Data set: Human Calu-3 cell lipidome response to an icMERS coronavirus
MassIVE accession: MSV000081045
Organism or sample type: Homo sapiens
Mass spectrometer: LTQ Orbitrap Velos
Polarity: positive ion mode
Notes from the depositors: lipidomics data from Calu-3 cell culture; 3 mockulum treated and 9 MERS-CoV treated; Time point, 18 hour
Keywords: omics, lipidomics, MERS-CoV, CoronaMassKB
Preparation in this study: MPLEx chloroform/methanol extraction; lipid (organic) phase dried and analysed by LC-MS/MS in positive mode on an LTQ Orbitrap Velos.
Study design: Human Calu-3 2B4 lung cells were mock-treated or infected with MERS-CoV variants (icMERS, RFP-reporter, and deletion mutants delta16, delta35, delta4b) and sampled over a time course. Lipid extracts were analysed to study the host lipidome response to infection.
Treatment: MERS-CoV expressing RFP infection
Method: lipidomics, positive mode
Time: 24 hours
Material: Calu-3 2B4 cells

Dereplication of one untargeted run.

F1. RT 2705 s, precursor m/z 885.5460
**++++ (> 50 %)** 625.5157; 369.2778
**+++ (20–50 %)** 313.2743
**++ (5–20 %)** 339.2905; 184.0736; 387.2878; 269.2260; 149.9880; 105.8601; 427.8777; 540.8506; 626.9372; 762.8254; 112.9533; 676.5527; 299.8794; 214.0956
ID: Ion C47H82O13P+, likely [M+H]+ of C47H81O13P; structure open.
Fragment ions: 387.2878 = C25H39O3+; 369.2778 = C25H37O2+; 313.2743 = C19H37O3+; 269.2260 = C20H29+

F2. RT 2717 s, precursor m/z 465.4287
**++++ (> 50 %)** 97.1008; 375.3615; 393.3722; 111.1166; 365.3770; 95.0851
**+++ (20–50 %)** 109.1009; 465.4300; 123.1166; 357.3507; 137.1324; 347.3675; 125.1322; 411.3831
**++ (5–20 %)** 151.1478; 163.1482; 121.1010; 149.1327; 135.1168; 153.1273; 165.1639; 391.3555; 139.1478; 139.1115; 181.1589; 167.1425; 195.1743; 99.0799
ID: Ion formula probably C30H57O3+.
Fragment ions: 465.4300 = C30H57O3+ precursor; 411.3831 = C26H51O3+ loss of C4H6; 393.3722 = C26H49O2+ loss of C4H8O; 391.3555 = C26H47O2+ loss of C4H10O; 375.3615 = C26H47O+ loss of C4H10O2; 365.3770 = C25H49O+; 347.3675 = C25H47+; 195.1743 = C13H23O+; 181.1589 = C12H21O+; 167.1425 = C11H19O+; 165.1639 = C12H21+; 163.1482 = C12H19+; 153.1273 = C10H17O+; 151.1478 = C11H19+; 149.1327 = C11H17+; 139.1478 = C10H19+; 139.1115 = C9H15O+; 137.1324 = C10H17+; 135.1168 = C10H15+; 125.1322 = C9H17+; 123.1166 = C9H15+; 121.1010 = C9H13+; 111.1166 = C8H15+; 109.1009 = C8H13+; 99.0799 = C6H11O+; 97.1008 = C7H13+; 95.0851 = C7H11+

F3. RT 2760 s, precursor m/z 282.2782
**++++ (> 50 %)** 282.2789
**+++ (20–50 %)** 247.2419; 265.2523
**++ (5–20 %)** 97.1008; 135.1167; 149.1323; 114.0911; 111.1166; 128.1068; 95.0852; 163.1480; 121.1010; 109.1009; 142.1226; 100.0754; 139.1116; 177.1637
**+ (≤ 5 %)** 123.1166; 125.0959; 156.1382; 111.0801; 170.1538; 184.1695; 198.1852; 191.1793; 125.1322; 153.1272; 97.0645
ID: FA 18:1 amide, C18H35NO, [M+H]+ (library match). Double-bond position and branching are not determined.
Fragment ions: 282.2789 = C18H36NO+ precursor; 265.2523 = C18H33O+ loss of NH3; 247.2419 = C18H31+ loss of H2O + NH3; 198.1852 = C12H24NO+ loss of C6H12; 184.1695 = C11H22NO+ loss of C7H14; 170.1538 = C10H20NO+; 156.1382 = C9H18NO+; 153.1272 = C10H17O+; 149.1323 = C11H17+; 142.1226 = C8H16NO+; 139.1116 = C9H15O+; 135.1167 = C10H15+; 128.1068 = C7H14NO+; 125.1322 = C9H17+; 125.0959 = C8H13O+; 123.1166 = C9H15+; 121.1010 = C9H13+; 114.0911 = C6H12NO+; 111.1166 = C8H15+; 111.0801 = C7H11O+; 109.1009 = C8H13+; 100.0754 = C5H10NO+; 97.1008 = C7H13+; 97.0645 = C6H9O+; 95.0852 = C7H11+

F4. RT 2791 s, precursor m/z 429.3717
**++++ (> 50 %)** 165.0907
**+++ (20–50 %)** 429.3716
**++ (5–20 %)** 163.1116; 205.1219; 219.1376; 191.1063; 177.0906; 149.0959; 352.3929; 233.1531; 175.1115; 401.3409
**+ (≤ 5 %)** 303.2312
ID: Ion formula C29H49O2+; adduct and structure open.
Fragment ions: 429.3716 = C29H49O2+ precursor; 401.3409 = C27H45O2+ loss of C2H4; 303.2312 = C20H31O2+; 233.1531 = C15H21O2+; 219.1376 = C14H19O2+; 205.1219 = C13H17O2+; 191.1063 = C12H15O2+; 177.0906 = C11H13O2+; 175.1115 = C12H15O+; 165.0907 = C10H13O2+; 163.1116 = C11H15O+; 149.0959 = C10H13O+

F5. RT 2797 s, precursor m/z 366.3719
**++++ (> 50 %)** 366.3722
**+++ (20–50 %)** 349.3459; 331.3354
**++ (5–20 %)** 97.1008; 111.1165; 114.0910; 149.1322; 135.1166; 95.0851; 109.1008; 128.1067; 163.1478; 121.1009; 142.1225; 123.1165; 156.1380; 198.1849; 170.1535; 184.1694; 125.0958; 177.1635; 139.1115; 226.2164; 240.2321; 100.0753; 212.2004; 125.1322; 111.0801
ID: Ion C24H48NO+, likely [M+H]+ of C24H47NO; structure open.
Fragment ions: 366.3722 = C24H48NO+ precursor; 349.3459 = C24H45O+ loss of NH3; 331.3354 = C24H43+ loss of H2O + NH3; 240.2321 = C15H30NO+; 226.2164 = C14H28NO+; 212.2004 = C13H26NO+; 198.1849 = C12H24NO+; 184.1694 = C11H22NO+; 177.1635 = C13H21+; 170.1535 = C10H20NO+; 163.1478 = C12H19+; 156.1380 = C9H18NO+; 149.1322 = C11H17+; 142.1225 = C8H16NO+; 139.1115 = C9H15O+; 135.1166 = C10H15+; 128.1067 = C7H14NO+; 125.1322 = C9H17+; 125.0958 = C8H13O+; 123.1165 = C9H15+; 121.1009 = C9H13+; 114.0910 = C6H12NO+; 111.1165 = C8H15+; 111.0801 = C7H11O+; 109.1008 = C8H13+; 100.0753 = C5H10NO+; 97.1008 = C7H13+; 95.0851 = C7H11+

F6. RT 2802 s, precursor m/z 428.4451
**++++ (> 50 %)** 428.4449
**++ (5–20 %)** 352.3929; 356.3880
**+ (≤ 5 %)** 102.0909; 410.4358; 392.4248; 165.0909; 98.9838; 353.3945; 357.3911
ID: Ion formula C27H58NO2+; adduct and structure open.
Fragment ions: 428.4449 = C27H58NO2+ precursor; 410.4358 = C27H56NO+ loss of H2O; 392.4248 = C27H54N+ loss of 2 H2O; 356.3880 = C23H50NO+ loss of C4H8O; 352.3929 = C24H50N+ loss of C3H8O2; 102.0909 = C5H12NO+

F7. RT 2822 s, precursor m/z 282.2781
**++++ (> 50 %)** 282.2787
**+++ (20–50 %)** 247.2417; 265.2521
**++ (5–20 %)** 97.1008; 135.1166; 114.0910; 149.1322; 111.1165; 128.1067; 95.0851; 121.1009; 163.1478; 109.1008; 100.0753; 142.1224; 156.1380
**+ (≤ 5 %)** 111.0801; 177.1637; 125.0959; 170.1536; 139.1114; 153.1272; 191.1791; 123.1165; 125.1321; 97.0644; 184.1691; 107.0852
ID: [M+H]+ of FA 18:1 amide, C18H35NO; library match, given at the level the spectrum supports.
Fragment ions: 282.2787 = C18H36NO+ precursor; 265.2521 = C18H33O+ loss of NH3; 247.2417 = C18H31+ loss of H2O + NH3; 184.1691 = C11H22NO+ loss of C7H14; 170.1536 = C10H20NO+; 156.1380 = C9H18NO+; 153.1272 = C10H17O+; 149.1322 = C11H17+; 142.1224 = C8H16NO+; 139.1114 = C9H15O+; 135.1166 = C10H15+; 128.1067 = C7H14NO+; 125.1321 = C9H17+; 125.0959 = C8H13O+; 123.1165 = C9H15+; 121.1009 = C9H13+; 114.0910 = C6H12NO+; 111.1165 = C8H15+; 111.0801 = C7H11O+; 109.1008 = C8H13+; 107.0852 = C8H11+; 100.0753 = C5H10NO+; 97.1008 = C7H13+; 97.0644 = C6H9O+; 95.0851 = C7H11+

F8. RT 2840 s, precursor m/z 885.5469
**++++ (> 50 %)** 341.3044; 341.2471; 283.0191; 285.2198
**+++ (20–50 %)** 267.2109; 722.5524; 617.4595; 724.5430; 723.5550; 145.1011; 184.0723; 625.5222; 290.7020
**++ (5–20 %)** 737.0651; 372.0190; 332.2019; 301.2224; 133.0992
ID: Lipid PI 38:5 (C47H81O13P, [M+H]+); chains and positions are not fixed.
Fragment ions: 617.4595 = C34H65O9+; 341.3044 = C21H41O3+; 341.2471 = C23H33O2+; 285.2198 = C20H29O+; 267.2109 = C20H27+; 184.0723 = C9H12O4+•; 145.1011 = C11H13+

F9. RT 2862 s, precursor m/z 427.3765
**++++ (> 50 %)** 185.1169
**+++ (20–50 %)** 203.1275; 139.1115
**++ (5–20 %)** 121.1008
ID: Ion C26H51O4+, likely [M+H]+ of C26H50O4; structure open.
Fragment ions: 203.1275 = C10H19O4+; 185.1169 = C10H17O3+; 139.1115 = C9H15O+; 121.1008 = C9H13+
Chance of each structure for C26H50O4 [M+H]+: bis (2ethylhexyl) sebacate, CCCCC(CC)COC(=O)CCCCCCCCC(=O)OCC(CC)CCCC 22%; Dioctyl sebacate, CCCCCCCCOC(=O)CCCCCCCCC(=O)OCCCCCCCC 9%; other 69%

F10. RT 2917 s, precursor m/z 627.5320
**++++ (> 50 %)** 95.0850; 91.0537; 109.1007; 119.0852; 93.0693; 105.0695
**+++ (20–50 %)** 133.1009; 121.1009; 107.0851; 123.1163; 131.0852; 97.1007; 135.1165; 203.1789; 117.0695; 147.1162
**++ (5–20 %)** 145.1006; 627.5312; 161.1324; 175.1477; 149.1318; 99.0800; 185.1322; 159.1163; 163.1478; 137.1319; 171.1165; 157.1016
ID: Ion C41H71O4+, likely [M+H-H2O]+ of C41H72O5; structure open. Likely class: Glycerolipids.
Fragment ions: 627.5312 = C41H71O4+ precursor; 203.1789 = C15H23+; 185.1322 = C14H17+; 175.1477 = C13H19+; 171.1165 = C13H15+; 163.1478 = C12H19+; 161.1324 = C12H17+; 159.1163 = C12H15+; 157.1016 = C12H13+; 149.1318 = C11H17+; 147.1162 = C11H15+; 145.1006 = C11H13+; 137.1319 = C10H17+; 135.1165 = C10H15+; 133.1009 = C10H13+; 131.0852 = C10H11+; 123.1163 = C9H15+; 121.1009 = C9H13+; 119.0852 = C9H11+; 117.0695 = C9H9+; 109.1007 = C8H13+; 107.0851 = C8H11+; 105.0695 = C8H9+; 99.0800 = C6H11O+; 97.1007 = C7H13+; 95.0850 = C7H11+; 93.0693 = C7H9+; 91.0537 = C7H7+

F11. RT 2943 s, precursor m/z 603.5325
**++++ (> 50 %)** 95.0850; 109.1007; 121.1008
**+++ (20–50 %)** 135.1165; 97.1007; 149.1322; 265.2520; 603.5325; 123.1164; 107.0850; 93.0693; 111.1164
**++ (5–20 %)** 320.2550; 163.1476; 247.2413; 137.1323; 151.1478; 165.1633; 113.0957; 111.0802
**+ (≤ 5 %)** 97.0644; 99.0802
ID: Ion C39H71O4+, likely [M+H-H2O]+ of C39H72O5; structure open.
Fragment ions: 603.5325 = C39H71O4+ precursor; 265.2520 = C18H33O+; 247.2413 = C18H31+; 165.1633 = C12H21+; 163.1476 = C12H19+; 151.1478 = C11H19+; 149.1322 = C11H17+; 137.1323 = C10H17+; 135.1165 = C10H15+; 123.1164 = C9H15+; 121.1008 = C9H13+; 113.0957 = C7H13O+; 111.1164 = C8H15+; 111.0802 = C7H11O+; 109.1007 = C8H13+; 107.0850 = C8H11+; 99.0802 = C6H11O+; 97.1007 = C7H13+; 97.0644 = C6H9O+; 95.0850 = C7H11+; 93.0693 = C7H9+

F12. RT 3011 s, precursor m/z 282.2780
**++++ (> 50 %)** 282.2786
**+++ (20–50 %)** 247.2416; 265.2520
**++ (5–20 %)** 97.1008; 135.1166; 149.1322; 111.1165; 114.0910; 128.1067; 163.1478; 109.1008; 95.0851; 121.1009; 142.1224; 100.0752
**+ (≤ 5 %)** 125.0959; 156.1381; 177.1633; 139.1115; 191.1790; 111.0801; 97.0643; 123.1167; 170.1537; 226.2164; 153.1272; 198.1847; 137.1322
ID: [M+H]+ of FA 18:1 amide, C18H35NO; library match, given at the level the spectrum supports.
Fragment ions: 282.2786 = C18H36NO+ precursor; 265.2520 = C18H33O+ loss of NH3; 247.2416 = C18H31+ loss of H2O + NH3; 226.2164 = C14H28NO+ loss of C4H8; 198.1847 = C12H24NO+ loss of C6H12; 170.1537 = C10H20NO+; 156.1381 = C9H18NO+; 153.1272 = C10H17O+; 149.1322 = C11H17+; 142.1224 = C8H16NO+; 139.1115 = C9H15O+; 137.1322 = C10H17+; 135.1166 = C10H15+; 128.1067 = C7H14NO+; 125.0959 = C8H13O+; 123.1167 = C9H15+; 121.1009 = C9H13+; 114.0910 = C6H12NO+; 111.1165 = C8H15+; 111.0801 = C7H11O+; 109.1008 = C8H13+; 100.0752 = C5H10NO+; 97.1008 = C7H13+; 97.0643 = C6H9O+; 95.0851 = C7H11+

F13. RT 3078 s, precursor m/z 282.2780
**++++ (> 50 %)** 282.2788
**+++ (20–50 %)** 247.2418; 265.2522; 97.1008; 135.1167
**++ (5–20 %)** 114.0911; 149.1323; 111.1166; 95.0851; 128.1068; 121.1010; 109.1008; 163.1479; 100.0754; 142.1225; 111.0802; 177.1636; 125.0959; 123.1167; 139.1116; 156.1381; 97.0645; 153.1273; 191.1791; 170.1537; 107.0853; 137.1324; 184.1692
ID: FA 18:1 amide, C18H35NO, [M+H]+ (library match).
Fragment ions: 282.2788 = C18H36NO+ precursor; 265.2522 = C18H33O+ loss of NH3; 247.2418 = C18H31+ loss of H2O + NH3; 184.1692 = C11H22NO+ loss of C7H14; 170.1537 = C10H20NO+; 156.1381 = C9H18NO+; 153.1273 = C10H17O+; 149.1323 = C11H17+; 142.1225 = C8H16NO+; 139.1116 = C9H15O+; 137.1324 = C10H17+; 135.1167 = C10H15+; 128.1068 = C7H14NO+; 125.0959 = C8H13O+; 123.1167 = C9H15+; 121.1010 = C9H13+; 114.0911 = C6H12NO+; 111.1166 = C8H15+; 111.0802 = C7H11O+; 109.1008 = C8H13+; 107.0853 = C8H11+; 100.0754 = C5H10NO+; 97.1008 = C7H13+; 97.0645 = C6H9O+; 95.0851 = C7H11+

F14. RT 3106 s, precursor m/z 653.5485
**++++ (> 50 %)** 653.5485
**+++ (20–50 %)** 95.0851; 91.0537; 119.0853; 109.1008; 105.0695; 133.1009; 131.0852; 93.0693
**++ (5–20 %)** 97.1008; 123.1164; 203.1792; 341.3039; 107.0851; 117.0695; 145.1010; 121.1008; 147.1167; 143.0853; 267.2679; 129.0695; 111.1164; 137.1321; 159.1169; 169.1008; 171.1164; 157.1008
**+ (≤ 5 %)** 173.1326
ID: Ion formula C43H73O4+; adduct and structure open. Likely class: Glycerolipids.
Fragment ions: 653.5485 = C43H73O4+ precursor; 341.3039 = C21H41O3+; 267.2679 = C18H35O+; 203.1792 = C15H23+; 173.1326 = C13H17+; 171.1164 = C13H15+; 169.1008 = C13H13+; 159.1169 = C12H15+; 157.1008 = C12H13+; 147.1167 = C11H15+; 145.1010 = C11H13+; 143.0853 = C11H11+; 137.1321 = C10H17+; 133.1009 = C10H13+; 131.0852 = C10H11+; 129.0695 = C10H9+; 123.1164 = C9H15+; 121.1008 = C9H13+; 119.0853 = C9H11+; 117.0695 = C9H9+; 111.1164 = C8H15+; 109.1008 = C8H13+; 107.0851 = C8H11+; 105.0695 = C8H9+; 97.1008 = C7H13+; 95.0851 = C7H11+; 93.0693 = C7H9+; 91.0537 = C7H7+

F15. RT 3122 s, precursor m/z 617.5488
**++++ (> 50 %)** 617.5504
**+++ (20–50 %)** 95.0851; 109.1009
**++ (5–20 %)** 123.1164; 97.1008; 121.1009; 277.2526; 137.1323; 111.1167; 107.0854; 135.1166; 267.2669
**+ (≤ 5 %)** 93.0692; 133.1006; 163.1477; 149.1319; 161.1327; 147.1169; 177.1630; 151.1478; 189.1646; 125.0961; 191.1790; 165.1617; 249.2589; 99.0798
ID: Ion formula C40H73O4+; adduct and structure open.
Fragment ions: 617.5504 = C40H73O4+ precursor; 277.2526 = C19H33O+; 267.2669 = C18H35O+; 191.1790 = C14H23+; 177.1630 = C13H21+; 163.1477 = C12H19+; 161.1327 = C12H17+; 151.1478 = C11H19+; 149.1319 = C11H17+; 147.1169 = C11H15+; 137.1323 = C10H17+; 135.1166 = C10H15+; 133.1006 = C10H13+; 125.0961 = C8H13O+; 123.1164 = C9H15+; 121.1009 = C9H13+; 111.1167 = C8H15+; 109.1009 = C8H13+; 107.0854 = C8H11+; 99.0798 = C6H11O+; 97.1008 = C7H13+; 95.0851 = C7H11+; 93.0692 = C7H9+

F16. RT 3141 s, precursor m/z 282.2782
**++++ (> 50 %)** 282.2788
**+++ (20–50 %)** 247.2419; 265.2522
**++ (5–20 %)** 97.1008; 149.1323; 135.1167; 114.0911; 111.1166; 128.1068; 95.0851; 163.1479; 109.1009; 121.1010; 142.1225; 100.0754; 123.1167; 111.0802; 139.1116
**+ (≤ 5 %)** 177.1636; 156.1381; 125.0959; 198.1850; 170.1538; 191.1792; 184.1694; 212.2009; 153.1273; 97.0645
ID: [M+H]+ of FA 18:1 amide, C18H35NO; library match, given at the level the spectrum supports.
Fragment ions: 282.2788 = C18H36NO+ precursor; 265.2522 = C18H33O+ loss of NH3; 247.2419 = C18H31+ loss of H2O + NH3; 212.2009 = C13H26NO+ loss of C5H10; 198.1850 = C12H24NO+ loss of C6H12; 184.1694 = C11H22NO+ loss of C7H14; 170.1538 = C10H20NO+; 156.1381 = C9H18NO+; 153.1273 = C10H17O+; 149.1323 = C11H17+; 142.1225 = C8H16NO+; 139.1116 = C9H15O+; 135.1167 = C10H15+; 128.1068 = C7H14NO+; 125.0959 = C8H13O+; 123.1167 = C9H15+; 121.1010 = C9H13+; 114.0911 = C6H12NO+; 111.1166 = C8H15+; 111.0802 = C7H11O+; 109.1009 = C8H13+; 100.0754 = C5H10NO+; 97.1008 = C7H13+; 97.0645 = C6H9O+; 95.0851 = C7H11+

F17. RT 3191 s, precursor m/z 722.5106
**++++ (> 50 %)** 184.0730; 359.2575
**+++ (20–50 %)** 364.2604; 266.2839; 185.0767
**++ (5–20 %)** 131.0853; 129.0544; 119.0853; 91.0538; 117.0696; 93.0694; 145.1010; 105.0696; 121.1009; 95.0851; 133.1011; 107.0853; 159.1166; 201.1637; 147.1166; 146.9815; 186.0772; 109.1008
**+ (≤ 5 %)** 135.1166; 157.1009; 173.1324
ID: Ion formula C41H73NO7P+; adduct and structure open.
Fragment ions: 364.2604 = C18H39NO4P+; 359.2575 = C23H35O3+; 266.2839 = C18H36N+; 201.1637 = C15H21+; 184.0730 = C5H15NO4P+; 173.1324 = C13H17+; 159.1166 = C12H15+; 157.1009 = C12H13+; 147.1166 = C11H15+; 145.1010 = C11H13+; 135.1166 = C10H15+; 133.1011 = C10H13+; 131.0853 = C10H11+; 129.0544 = C6H9O3+; 121.1009 = C9H13+; 119.0853 = C9H11+; 117.0696 = C9H9+; 109.1008 = C8H13+; 107.0853 = C8H11+; 105.0696 = C8H9+; 95.0851 = C7H11+; 93.0694 = C7H9+; 91.0538 = C7H7+

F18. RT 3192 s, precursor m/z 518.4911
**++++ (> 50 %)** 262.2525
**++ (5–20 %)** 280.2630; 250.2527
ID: Ion formula C34H64NO2+; adduct and structure open. Likely class: Sphingolipids.
Fragment ions: 280.2630 = C18H34NO+; 262.2525 = C18H32N+; 250.2527 = C17H32N+

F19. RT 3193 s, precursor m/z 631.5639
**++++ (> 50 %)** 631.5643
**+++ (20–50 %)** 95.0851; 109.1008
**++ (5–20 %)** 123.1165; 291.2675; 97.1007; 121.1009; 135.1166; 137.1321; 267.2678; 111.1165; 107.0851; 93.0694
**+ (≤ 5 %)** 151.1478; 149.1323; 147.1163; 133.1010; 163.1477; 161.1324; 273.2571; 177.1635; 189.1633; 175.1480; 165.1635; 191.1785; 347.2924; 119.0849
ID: Ion formula probably C41H75O4+.
Fragment ions: 631.5643 = C41H75O4+ precursor; 347.2924 = C23H39O2+; 291.2675 = C20H35O+; 273.2571 = C20H33+; 267.2678 = C18H35O+; 191.1785 = C14H23+; 189.1633 = C14H21+; 177.1635 = C13H21+; 175.1480 = C13H19+; 165.1635 = C12H21+; 163.1477 = C12H19+; 161.1324 = C12H17+; 151.1478 = C11H19+; 149.1323 = C11H17+; 147.1163 = C11H15+; 137.1321 = C10H17+; 135.1166 = C10H15+; 133.1010 = C10H13+; 123.1165 = C9H15+; 121.1009 = C9H13+; 119.0849 = C9H11+; 111.1165 = C8H15+; 109.1008 = C8H13+; 107.0851 = C8H11+; 97.1007 = C7H13+; 95.0851 = C7H11+; 93.0694 = C7H9+

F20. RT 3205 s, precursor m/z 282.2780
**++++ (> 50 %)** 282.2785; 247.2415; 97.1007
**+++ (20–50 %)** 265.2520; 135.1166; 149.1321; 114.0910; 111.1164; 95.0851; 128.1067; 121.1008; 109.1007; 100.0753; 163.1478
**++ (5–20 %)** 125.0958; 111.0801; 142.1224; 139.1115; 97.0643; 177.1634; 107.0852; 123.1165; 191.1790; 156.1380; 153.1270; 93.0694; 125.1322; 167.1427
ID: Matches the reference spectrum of FA 18:1 amide: C18H35NO, ion [M+H]+.
Fragment ions: 282.2785 = C18H36NO+ precursor; 265.2520 = C18H33O+ loss of NH3; 247.2415 = C18H31+ loss of H2O + NH3; 167.1427 = C11H19O+; 156.1380 = C9H18NO+; 153.1270 = C10H17O+; 149.1321 = C11H17+; 142.1224 = C8H16NO+; 139.1115 = C9H15O+; 135.1166 = C10H15+; 128.1067 = C7H14NO+; 125.1322 = C9H17+; 125.0958 = C8H13O+; 123.1165 = C9H15+; 121.1008 = C9H13+; 114.0910 = C6H12NO+; 111.1164 = C8H15+; 111.0801 = C7H11O+; 109.1007 = C8H13+; 107.0852 = C8H11+; 100.0753 = C5H10NO+; 97.1007 = C7H13+; 97.0643 = C6H9O+; 95.0851 = C7H11+; 93.0694 = C7H9+

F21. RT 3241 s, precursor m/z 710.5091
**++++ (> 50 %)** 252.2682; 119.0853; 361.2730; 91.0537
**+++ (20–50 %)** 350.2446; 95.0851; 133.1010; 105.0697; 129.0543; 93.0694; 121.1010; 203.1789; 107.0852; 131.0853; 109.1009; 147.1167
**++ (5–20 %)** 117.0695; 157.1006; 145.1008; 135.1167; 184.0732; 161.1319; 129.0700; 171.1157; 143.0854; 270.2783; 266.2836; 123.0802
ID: Ion formula C40H73NO7P+; adduct and structure open.
Fragment ions: 361.2730 = C23H37O3+; 350.2446 = C17H37NO4P+; 270.2783 = C17H36NO+; 266.2836 = C18H36N+; 252.2682 = C17H34N+; 203.1789 = C15H23+; 184.0732 = C5H15NO4P+; 171.1157 = C13H15+; 161.1319 = C12H17+; 157.1006 = C12H13+; 147.1167 = C11H15+; 145.1008 = C11H13+; 143.0854 = C11H11+; 135.1167 = C10H15+; 133.1010 = C10H13+; 131.0853 = C10H11+; 129.0700 = C10H9+; 129.0543 = C6H9O3+; 123.0802 = C8H11O+; 121.1010 = C9H13+; 119.0853 = C9H11+; 117.0695 = C9H9+; 109.1009 = C8H13+; 107.0852 = C8H11+; 105.0697 = C8H9+; 95.0851 = C7H11+; 93.0694 = C7H9+; 91.0537 = C7H7+

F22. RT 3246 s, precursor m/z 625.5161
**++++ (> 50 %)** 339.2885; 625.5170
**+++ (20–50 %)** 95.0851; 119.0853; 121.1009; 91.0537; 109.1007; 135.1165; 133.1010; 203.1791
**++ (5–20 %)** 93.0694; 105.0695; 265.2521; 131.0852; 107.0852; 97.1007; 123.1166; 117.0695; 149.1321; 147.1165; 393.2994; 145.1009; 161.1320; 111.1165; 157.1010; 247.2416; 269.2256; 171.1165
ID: Ion C41H69O4+, likely [M+H-H2O]+ of C41H70O5; structure open. Likely class: Glycerolipids.
Fragment ions: 625.5170 = C41H69O4+ precursor; 393.2994 = C24H41O4+; 339.2885 = C21H39O3+; 269.2256 = C20H29+; 265.2521 = C18H33O+; 247.2416 = C18H31+; 203.1791 = C15H23+; 171.1165 = C13H15+; 161.1320 = C12H17+; 157.1010 = C12H13+; 149.1321 = C11H17+; 147.1165 = C11H15+; 145.1009 = C11H13+; 135.1165 = C10H15+; 133.1010 = C10H13+; 131.0852 = C10H11+; 123.1166 = C9H15+; 121.1009 = C9H13+; 119.0853 = C9H11+; 117.0695 = C9H9+; 111.1165 = C8H15+; 109.1007 = C8H13+; 107.0852 = C8H11+; 105.0695 = C8H9+; 97.1007 = C7H13+; 95.0851 = C7H11+; 93.0694 = C7H9+; 91.0537 = C7H7+
